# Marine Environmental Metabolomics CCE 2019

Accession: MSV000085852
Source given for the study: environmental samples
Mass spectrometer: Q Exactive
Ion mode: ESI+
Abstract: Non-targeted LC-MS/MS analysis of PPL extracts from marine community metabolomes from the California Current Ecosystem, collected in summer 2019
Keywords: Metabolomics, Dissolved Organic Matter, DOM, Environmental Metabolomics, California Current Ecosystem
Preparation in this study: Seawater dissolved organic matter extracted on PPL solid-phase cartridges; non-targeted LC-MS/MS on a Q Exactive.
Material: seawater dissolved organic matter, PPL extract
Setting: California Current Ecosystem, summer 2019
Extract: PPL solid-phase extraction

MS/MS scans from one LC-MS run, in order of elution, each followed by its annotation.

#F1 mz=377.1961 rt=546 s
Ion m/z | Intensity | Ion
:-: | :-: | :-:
197.1326 | 45 | C15H17+ loss of C6H12O6
211.1122 | 52 | C15H15O+ loss of C6H14O5
239.1429 | 55 | C17H19O+ loss of C4H10O5
243.1385 | 51 | C16H19O2+ loss of C5H10O4
257.1530 | 55 | 
267.1375 | 54 | 
281.1541 | 52 | C19H21O2+ loss of C2H8O4
285.1490 | 67 | C18H21O3+ loss of C3H8O3
299.1647 | 91 | C19H23O3+ loss of C2H6O3
317.1754 | 58 | C19H25O4+ loss of C2H4O2
327.1599 | 52 | C20H23O4+ loss of CH6O2
345.1709 | 69 | C20H25O5+ loss of CH4O
359.1853 | 62 | C21H27O5+ loss of H2O
377.1964 | 100 | precursor
ID: Composition C21H29O6+; not identified further.

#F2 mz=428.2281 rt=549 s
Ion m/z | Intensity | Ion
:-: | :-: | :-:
241.1225 | 43 | 
255.1390 | 34 | 
259.1335 | 40 | 
269.1175 | 32 | 
273.1487 | 53 | 
287.1277 | 39 | 
301.1435 | 77 | C18H21O4+ loss of C3H13NO4
319.1544 | 63 | C18H23O5+ loss of C3H11NO3
329.1392 | 42 | C19H21O5+ loss of C2H13NO3
333.1702 | 56 | C19H25O5+ loss of C2H9NO3
347.1492 | 50 | C19H23O6+ loss of C2H11NO2
361.1644 | 63 | 
379.1756 | 100 | C20H27O7+ loss of CH7NO
393.1905 | 49 | 
ID: Likely formula C21H30O8 ([M+NH4]+, ion C21H34NO8+).

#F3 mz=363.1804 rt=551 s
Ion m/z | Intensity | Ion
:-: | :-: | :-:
119.0858 | 38 | C9H11+
171.1167 | 39 | C13H15+ loss of C7H12O6
197.1326 | 39 | C15H17+ loss of C5H10O6
211.1124 | 40 | C15H15O+ loss of C5H12O5
215.1072 | 38 | C14H15O2+ loss of C6H12O4
225.1277 | 45 | C16H17O+ loss of C4H10O5
229.1224 | 45 | C15H17O2+ loss of C5H10O4
243.1380 | 62 | C16H19O2+ loss of C4H8O4
257.1535 | 48 | C17H21O2+ loss of C3H6O4
271.1336 | 51 | C17H19O3+ loss of C3H8O3
285.1492 | 77 | C18H21O3+ loss of C2H6O3
303.1601 | 43 | C18H23O4+ loss of C2H4O2
331.1549 | 54 | C19H23O5+ loss of CH4O
363.1800 | 100 | precursor
ID: Composition C20H27O6+; not identified further.

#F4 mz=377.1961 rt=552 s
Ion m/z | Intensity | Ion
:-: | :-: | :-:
107.0861 | 44 | C8H11+
225.1272 | 58 | C16H17O+ loss of C5H12O5
239.1434 | 48 | C17H19O+ loss of C4H10O5
257.1172 | 48 | C16H17O3+ loss of C5H12O3
257.1532 | 50 | 
267.1380 | 46 | C18H19O2+ loss of C3H10O4
271.1696 | 56 | C18H23O2+ loss of C3H6O4
285.1490 | 67 | C18H21O3+ loss of C3H8O3
299.1642 | 63 | C19H23O3+ loss of C2H6O3
317.1753 | 57 | C19H25O4+ loss of C2H4O2
327.1586 | 66 | 
345.1702 | 86 | C20H25O5+ loss of CH4O
359.1863 | 70 | C21H27O5+ loss of H2O
377.1961 | 100 | precursor
ID: Composition C21H29O6+; not identified further.

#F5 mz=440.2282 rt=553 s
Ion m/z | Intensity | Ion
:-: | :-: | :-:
243.1380 | 36 | C16H19O2+ loss of C6H15NO6
267.1383 | 34 | 
271.1335 | 46 | 
285.1487 | 44 | 
299.1291 | 33 | 
313.1439 | 58 | C19H21O4+ loss of C3H13NO4
331.1544 | 48 | C19H23O5+ loss of C3H11NO3
345.1703 | 72 | C20H25O5+ loss of C2H9NO3
359.1494 | 41 | C20H23O6+ loss of C2H11NO2
363.1810 | 47 | C20H27O6+ loss of C2H7NO2
373.1647 | 58 | C21H25O6+ loss of CH9NO2
391.1761 | 100 | C21H27O7+ loss of CH7NO
405.1876 | 43 | 
423.2023 | 53 | C22H31O8+ loss of NH3
ID: Likely formula C22H30O8 ([M+NH4]+, ion C22H34NO8+).

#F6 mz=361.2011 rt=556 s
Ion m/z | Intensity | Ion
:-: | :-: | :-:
157.1013 | 43 | C12H13+
223.1478 | 38 | 
241.1225 | 43 | C16H17O2+ loss of C5H12O3
255.1383 | 38 | C17H19O2+ loss of C4H10O3
269.1542 | 47 | C18H21O2+ loss of C3H8O3
283.1696 | 49 | C19H23O2+ loss of C2H6O3
287.1644 | 45 | C18H23O3+ loss of C3H6O2
301.1433 | 42 | 
301.1802 | 41 | C19H25O3+ loss of C2H4O2
311.1643 | 51 | C20H23O3+ loss of CH6O2
329.1382 | 40 | 
329.1754 | 100 | C20H25O4+ loss of CH4O
343.1909 | 62 | C21H27O4+ loss of H2O
361.2016 | 98 | precursor
ID: Composition C21H29O5+; not identified further.

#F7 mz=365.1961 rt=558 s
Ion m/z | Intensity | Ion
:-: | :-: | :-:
119.0858 | 50 | C9H11+
157.1015 | 52 | C12H13+
213.1280 | 50 | C15H17O+ loss of C5H12O5
227.1427 | 53 | 
231.1013 | 57 | 
245.1166 | 51 | 
255.1381 | 62 | C17H19O2+ loss of C3H10O4
269.1543 | 53 | C18H21O2+ loss of C2H8O4
273.1487 | 56 | C17H21O3+ loss of C3H8O3
287.1647 | 100 | C18H23O3+ loss of C2H6O3
291.1237 | 76 | C16H19O5+ loss of C4H10O
305.1389 | 55 | C17H21O5+ loss of C3H8O
315.1596 | 66 | C19H23O4+ loss of CH6O2
333.1699 | 70 | C19H25O5+ loss of CH4O
ID: Likely formula C20H28O6 ([M+H]+, ion C20H29O6+).

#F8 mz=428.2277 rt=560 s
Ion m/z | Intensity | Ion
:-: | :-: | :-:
163.1118 | 30 | C11H15O+
181.1225 | 100 | C11H17O2+
241.1237 | 29 | 
273.1490 | 29 | 
287.1285 | 37 | 
301.1439 | 47 | C18H21O4+ loss of C3H13NO4
319.1545 | 43 | C18H23O5+ loss of C3H11NO3
329.1387 | 29 | C19H21O5+ loss of C2H13NO3
333.1702 | 34 | C19H25O5+ loss of C2H9NO3
347.1492 | 39 | C19H23O6+ loss of C2H11NO2
361.1635 | 29 | 
361.2022 | 31 | 
379.1757 | 63 | C20H27O7+ loss of CH7NO
392.2956 | 51 | 
ID: Likely formula C21H30O8 ([M+NH4]+, ion C21H34NO8+).

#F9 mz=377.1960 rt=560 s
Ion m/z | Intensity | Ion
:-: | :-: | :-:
119.0858 | 64 | C9H11+
197.1326 | 51 | C15H17+ loss of C6H12O6
229.1227 | 52 | C15H17O2+ loss of C6H12O4
239.1434 | 57 | C17H19O+ loss of C4H10O5
243.1384 | 60 | C16H19O2+ loss of C5H10O4
257.1542 | 62 | C17H21O2+ loss of C4H8O4
267.1388 | 67 | C18H19O2+ loss of C3H10O4
285.1493 | 86 | C18H21O3+ loss of C3H8O3
299.1648 | 91 | C19H23O3+ loss of C2H6O3
317.1756 | 70 | C19H25O4+ loss of C2H4O2
327.1598 | 63 | C20H23O4+ loss of CH6O2
345.1338 | 58 | 
345.1707 | 76 | C20H25O5+ loss of CH4O
377.1964 | 100 | precursor
ID: Composition C21H29O6+; not identified further.

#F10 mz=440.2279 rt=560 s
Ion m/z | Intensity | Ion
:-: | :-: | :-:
145.0861 | 100 | C7H13O3+
253.1234 | 27 | 
271.1335 | 32 | 
285.1491 | 34 | 
299.1291 | 28 | 
303.1597 | 26 | C18H23O4+ loss of C4H11NO4
313.1439 | 44 | C19H21O4+ loss of C3H13NO4
331.1546 | 44 | C19H23O5+ loss of C3H11NO3
345.1703 | 43 | C20H25O5+ loss of C2H9NO3
359.1493 | 33 | C20H23O6+ loss of C2H11NO2
373.1628 | 37 | 
391.1742 | 61 | 
405.1881 | 36 | 
423.1999 | 30 | 
ID: Likely formula C22H30O8 ([M+NH4]+, ion C22H34NO8+).

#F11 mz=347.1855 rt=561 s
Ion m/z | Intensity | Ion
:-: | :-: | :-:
107.0859 | 33 | C8H11+
118.0866 | 50 | 
119.0860 | 35 | C9H11+
157.1014 | 35 | C12H13+ loss of C8H14O5
171.1167 | 40 | C13H15+ loss of C7H12O5
227.1075 | 40 | C15H15O2+ loss of C5H12O3
227.1428 | 40 | C16H19O+ loss of C4H8O4
255.1375 | 38 | 
269.1541 | 56 | C18H21O2+ loss of C2H6O3
287.1291 | 32 | C17H19O4+ loss of C3H8O
287.1648 | 54 | C18H23O3+ loss of C2H4O2
315.1596 | 54 | C19H23O4+ loss of CH4O
329.1752 | 54 | C20H25O4+ loss of H2O
347.1856 | 100 | precursor
ID: Composition C20H27O5+; not identified further.

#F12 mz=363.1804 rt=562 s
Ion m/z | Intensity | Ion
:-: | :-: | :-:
81.0706 | 90 | C6H9+
83.0862 | 49 | C6H11+
95.0861 | 100 | C7H11+
97.1018 | 36 | C7H13+
109.1016 | 68 | C8H13+
123.1173 | 44 | C9H15+
225.1285 | 29 | C16H17O+ loss of C4H10O5
229.1227 | 29 | C15H17O2+ loss of C5H10O4
243.1379 | 39 | C16H19O2+ loss of C4H8O4
271.1334 | 29 | C17H19O3+ loss of C3H8O3
285.1490 | 38 | C18H21O3+ loss of C2H6O3
303.1597 | 32 | C18H23O4+ loss of C2H4O2
331.1543 | 37 | C19H23O5+ loss of CH4O
363.1794 | 51 | precursor
ID: Composition C20H27O6+; not identified further.

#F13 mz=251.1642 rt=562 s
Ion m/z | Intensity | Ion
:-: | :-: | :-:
107.0860 | 31 | C8H11+ loss of C7H12O3
131.0857 | 22 | C10H11+ loss of C5H12O3
135.0806 | 62 | C9H11O+ loss of C6H12O2
149.0962 | 22 | C10H13O+ loss of C5H10O2
159.1169 | 37 | C12H15+ loss of C3H8O3
163.1119 | 27 | C11H15O+ loss of C4H8O2
173.1327 | 43 | C13H17+ loss of C2H6O3
177.0912 | 25 | C11H13O2+ loss of C4H10O
177.1274 | 25 | C12H17O+ loss of C3H6O2
191.1432 | 89 | C13H19O+ loss of C2H4O2
201.1275 | 22 | C14H17O+ loss of CH6O2
219.1381 | 81 | C14H19O2+ loss of CH4O
233.1537 | 27 | C15H21O2+ loss of H2O
251.1643 | 100 | precursor
ID: Likely formula C15H22O3 ([M+H]+, ion C15H23O3+).

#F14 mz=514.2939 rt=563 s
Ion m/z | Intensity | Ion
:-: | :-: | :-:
86.0970 | 22 | C5H12N+
93.0704 | 3 | 
95.0861 | 3 | 
104.1075 | 86 | C5H14NO+
105.0703 | 3 | 
107.0861 | 4 | 
119.0857 | 3 | 
125.0000 | 9 | C2H6O4P+
133.1013 | 3 | 
184.0735 | 100 | C5H15NO4P+
415.1735 | 3 | 
465.2063 | 3 | 
496.2829 | 11 | C26H43NO6P+ loss of H2O
514.2960 | 15 | precursor
ID: LPC 18:5, C26H44NO7P, [M+H]+; lysophosphatidylcholine by its class-specific fragments. The chain is known only by its carbons and double bonds.

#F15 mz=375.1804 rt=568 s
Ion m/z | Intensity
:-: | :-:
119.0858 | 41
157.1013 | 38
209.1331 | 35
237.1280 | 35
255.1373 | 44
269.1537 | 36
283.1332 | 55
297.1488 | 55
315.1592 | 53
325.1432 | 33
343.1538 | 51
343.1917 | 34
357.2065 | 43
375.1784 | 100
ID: No annotation.

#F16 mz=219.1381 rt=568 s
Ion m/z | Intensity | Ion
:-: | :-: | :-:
89.0603 | 13 | 
105.0703 | 8 | C8H9+ loss of C6H10O2
107.0707 | 7 | 
117.0702 | 8 | C9H9+ loss of C5H10O2
131.0857 | 12 | C10H11+ loss of C4H8O2
145.1014 | 10 | C11H13+ loss of C3H6O2
159.0805 | 12 | C11H11O+ loss of C3H8O
159.1170 | 30 | C12H15+ loss of C2H4O2
173.1328 | 9 | C13H17+ loss of CH2O2
177.0910 | 12 | C11H13O2+ loss of C3H6
187.1117 | 10 | C13H15O+ loss of CH4O
201.1275 | 10 | C14H17O+ loss of H2O
204.1146 | 9 | C13H16O2+•
219.1380 | 100 | precursor
ID: Composition C14H19O2+; not identified further.

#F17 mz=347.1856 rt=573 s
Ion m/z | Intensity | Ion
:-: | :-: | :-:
111.0080 | 6 | C5H3O3+
129.0184 | 100 | C5H5O4+
139.0027 | 8 | 
157.0132 | 14 | C6H5O5+ loss of C14H22
185.0810 | 32 | C9H13O4+ loss of C11H14O
217.0342 | 3 | 
ID: Best ion formula, uncertain: C20H27O5+.

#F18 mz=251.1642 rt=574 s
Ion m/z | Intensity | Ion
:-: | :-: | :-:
119.0857 | 3 | 
131.0856 | 9 | C10H11+ loss of C5H12O3
145.1012 | 12 | C11H13+ loss of C4H10O3
173.1325 | 51 | C13H17+ loss of C2H6O3
191.1430 | 9 | C13H19O+ loss of C2H4O2
219.1379 | 100 | C14H19O2+ loss of CH4O
251.1635 | 5 | precursor
ID: Likely formula C15H22O3 ([M+H]+, ion C15H23O3+).
Candidates for C15H22O3 [M+H]+, with the chance of each: 6% C=C1C2CCC(C)(C)C1CCC(=O)C2C(=O)OC; 4% 3-(2-adamantyl)-2-(methoxymethyl)prop-2-enoic acid, COCC(=CC1C2CC3CC(C2)CC1C3)C(=O)O; 90% something else

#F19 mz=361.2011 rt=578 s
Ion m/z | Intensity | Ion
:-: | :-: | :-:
81.0705 | 49 | C6H9+
93.0705 | 37 | C7H9+
95.0861 | 48 | C7H11+
97.0653 | 100 | C6H9O+
107.0859 | 36 | C8H11+
109.1014 | 34 | C8H13+
121.1014 | 70 | C9H13+
135.1169 | 47 | C10H15+
237.2215 | 74 | 
283.1696 | 47 | C19H23O2+ loss of C2H6O3
301.1805 | 33 | C19H25O3+ loss of C2H4O2
311.1645 | 35 | C20H23O3+ loss of CH6O2
329.1757 | 57 | C20H25O4+ loss of CH4O
361.2015 | 71 | precursor
ID: Composition C21H29O5+; not identified further.

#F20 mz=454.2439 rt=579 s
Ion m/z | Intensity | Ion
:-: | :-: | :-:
95.0861 | 40 | C7H11+
119.0862 | 43 | C9H11+
225.1282 | 39 | C16H17O+
267.1382 | 44 | 
285.1490 | 43 | 
299.1648 | 52 | 
313.1439 | 47 | 
327.1597 | 69 | C20H23O4+ loss of C3H13NO4
345.1704 | 72 | C20H25O5+ loss of C3H11NO3
355.1538 | 43 | 
359.1856 | 54 | C21H27O5+ loss of C2H9NO3
373.1647 | 56 | C21H25O6+ loss of C2H11NO2
387.1768 | 53 | 
405.1911 | 100 | C22H29O7+ loss of CH7NO
ID: Likely formula C23H32O8 ([M+NH4]+, ion C23H36NO8+).

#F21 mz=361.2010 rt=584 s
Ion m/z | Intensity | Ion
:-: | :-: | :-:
95.0861 | 47 | C7H11+
107.0860 | 45 | C8H11+
133.1012 | 42 | C10H13+
145.1012 | 47 | C11H13+
227.1073 | 50 | C15H15O2+ loss of C6H14O3
241.1230 | 48 | C16H17O2+ loss of C5H12O3
269.1195 | 45 | 
269.1530 | 55 | 
283.1693 | 65 | C19H23O2+ loss of C2H6O3
301.1440 | 53 | C18H21O4+ loss of C3H8O
301.1797 | 49 | 
329.1748 | 75 | C20H25O4+ loss of CH4O
343.1905 | 46 | C21H27O4+ loss of H2O
361.2005 | 100 | precursor
ID: Composition C21H29O5+; not identified further.

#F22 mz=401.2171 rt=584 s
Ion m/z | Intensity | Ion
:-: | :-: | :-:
83.0498 | 14 | C5H7O+
95.0497 | 13 | C6H7O+
101.0601 | 21 | C5H9O2+
109.0652 | 29 | C7H9O+
111.0444 | 50 | C6H7O2+
123.0807 | 18 | C8H11O+
129.0548 | 33 | C6H9O3+
147.0653 | 12 | C6H11O4+
183.1018 | 11 | C10H15O3+
201.1122 | 100 | C10H17O4+
273.1846 | 12 | 
291.1956 | 43 | C18H27O3+ loss of C2H6O5
347.2583 | 10 | 
401.2185 | 69 | precursor
ID: Composition C20H33O8+; not identified further.

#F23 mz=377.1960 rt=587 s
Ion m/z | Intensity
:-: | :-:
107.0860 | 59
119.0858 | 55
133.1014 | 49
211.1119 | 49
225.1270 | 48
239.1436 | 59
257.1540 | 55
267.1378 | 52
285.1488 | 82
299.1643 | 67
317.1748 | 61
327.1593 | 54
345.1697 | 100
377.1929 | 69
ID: Not annotated.

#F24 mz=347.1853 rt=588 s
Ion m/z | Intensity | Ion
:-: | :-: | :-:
107.0861 | 33 | C8H11+
119.0860 | 30 | C9H11+
145.1014 | 38 | C11H13+
157.1011 | 32 | C12H13+ loss of C8H14O5
171.1173 | 30 | C13H15+ loss of C7H12O5
213.1276 | 40 | C15H17O+ loss of C5H10O4
227.1432 | 44 | C16H19O+ loss of C4H8O4
255.1385 | 48 | C17H19O2+ loss of C3H8O3
269.1541 | 50 | C18H21O2+ loss of C2H6O3
287.1644 | 54 | C18H23O3+ loss of C2H4O2
297.1488 | 34 | C19H21O3+ loss of CH6O2
315.1591 | 61 | C19H23O4+ loss of CH4O
329.1748 | 34 | C20H25O4+ loss of H2O
347.1847 | 100 | precursor
ID: Composition C20H27O5+; not identified further.

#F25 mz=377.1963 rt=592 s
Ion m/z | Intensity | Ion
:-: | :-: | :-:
133.1011 | 52 | C10H13+
157.1013 | 49 | C12H13+
159.1170 | 48 | C12H15+
211.1483 | 53 | C16H19+ loss of C5H10O6
225.1281 | 59 | C16H17O+ loss of C5H12O5
239.1433 | 65 | C17H19O+ loss of C4H10O5
257.1534 | 55 | 
267.1382 | 71 | C18H19O2+ loss of C3H10O4
271.1699 | 50 | C18H23O2+ loss of C3H6O4
285.1491 | 72 | C18H21O3+ loss of C3H8O3
299.1647 | 83 | C19H23O3+ loss of C2H6O3
317.1756 | 59 | C19H25O4+ loss of C2H4O2
345.1698 | 100 | C20H25O5+ loss of CH4O
377.1950 | 78 | precursor
ID: Likely formula C21H28O6 ([M+H]+, ion C21H29O6+). Class: Prenol lipids.

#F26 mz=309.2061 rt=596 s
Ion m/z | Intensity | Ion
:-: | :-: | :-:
95.0860 | 18 | C7H11+
119.0858 | 21 | C9H11+ loss of C9H18O4
121.1014 | 17 | C9H13+ loss of C9H16O4
133.1012 | 21 | C10H13+ loss of C8H16O4
173.1329 | 18 | C13H17+ loss of C5H12O4
175.1118 | 24 | C12H15O+ loss of C6H14O3
179.1434 | 18 | C12H19O+ loss of C6H10O3
193.1220 | 22 | C12H17O2+ loss of C6H12O2
197.0809 | 23 | C10H13O4+ loss of C8H16
217.1219 | 22 | 
231.1744 | 21 | C16H23O+ loss of C2H6O3
249.1856 | 20 | C16H25O2+ loss of C2H4O2
253.1434 | 100 | C14H21O4+ loss of C4H8
291.1956 | 29 | C18H27O3+ loss of H2O
ID: Composition C18H29O4+; not identified further.

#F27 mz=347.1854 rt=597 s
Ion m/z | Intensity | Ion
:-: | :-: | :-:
81.0705 | 91 | C6H9+
95.0861 | 94 | C7H11+
107.0861 | 63 | C8H11+
109.1016 | 63 | C8H13+
119.0858 | 55 | C9H11+
121.1016 | 60 | C9H13+
133.1015 | 54 | C10H13+
255.1384 | 60 | C17H19O2+ loss of C3H8O3
269.1542 | 58 | C18H21O2+ loss of C2H6O3
279.2321 | 58 | 
287.1646 | 100 | C18H23O3+ loss of C2H4O2
315.1593 | 74 | C19H23O4+ loss of CH4O
329.2118 | 90 | 
347.1851 | 97 | precursor
ID: Composition C20H27O5+; not identified further.

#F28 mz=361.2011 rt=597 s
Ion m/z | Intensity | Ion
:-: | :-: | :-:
107.0859 | 54 | C8H11+
119.0860 | 50 | C9H11+
133.1014 | 50 | C10H13+
159.1171 | 55 | C12H15+
241.1225 | 53 | C16H17O2+ loss of C5H12O3
241.1594 | 51 | C17H21O+ loss of C4H8O4
269.1537 | 77 | C18H21O2+ loss of C3H8O3
283.1697 | 66 | C19H23O2+ loss of C2H6O3
301.1447 | 48 | C18H21O4+ loss of C3H8O
301.1805 | 73 | C19H25O3+ loss of C2H4O2
311.1637 | 60 | 
329.1749 | 86 | C20H25O4+ loss of CH4O
343.1906 | 50 | C21H27O4+ loss of H2O
361.2004 | 100 | precursor
ID: Composition C21H29O5+; not identified further.

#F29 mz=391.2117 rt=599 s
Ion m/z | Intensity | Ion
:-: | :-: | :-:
95.0861 | 13 | C7H11+
105.0702 | 11 | C8H9+
107.0860 | 12 | C8H11+
119.0859 | 13 | C9H11+
133.1012 | 12 | C10H13+
149.0235 | 100 | C8H5O3+
253.1590 | 13 | C18H21O+ loss of C4H10O5
271.1699 | 13 | C18H23O2+ loss of C4H8O4
281.1540 | 13 | C19H21O2+ loss of C3H10O4
299.1647 | 13 | C19H23O3+ loss of C3H8O3
313.1804 | 16 | C20H25O3+ loss of C2H6O3
327.1593 | 11 | C20H23O4+ loss of C2H8O2
359.1855 | 14 | C21H27O5+ loss of CH4O
391.2157 | 16 | precursor
ID: Composition C22H31O6+; not identified further.

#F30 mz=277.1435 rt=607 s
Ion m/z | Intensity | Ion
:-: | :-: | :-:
89.0604 | 10 | 
133.1013 | 10 | C10H13+ loss of C6H8O4
147.0475 | 30 | 
157.1012 | 12 | C12H13+ loss of C4H8O4
161.0964 | 15 | C11H13O+ loss of C5H8O3
165.0581 | 33 | 
189.0915 | 9 | C12H13O2+ loss of C4H8O2
199.1482 | 12 | C15H19+ loss of CH2O4
203.1068 | 100 | C13H15O2+ loss of C3H6O2
217.1230 | 16 | C14H17O2+ loss of C2H4O2
217.1587 | 21 | 
245.1179 | 39 | C15H17O3+ loss of CH4O
245.1544 | 29 | 
259.1700 | 14 | 
ID: Composition C16H21O4+; not identified further.
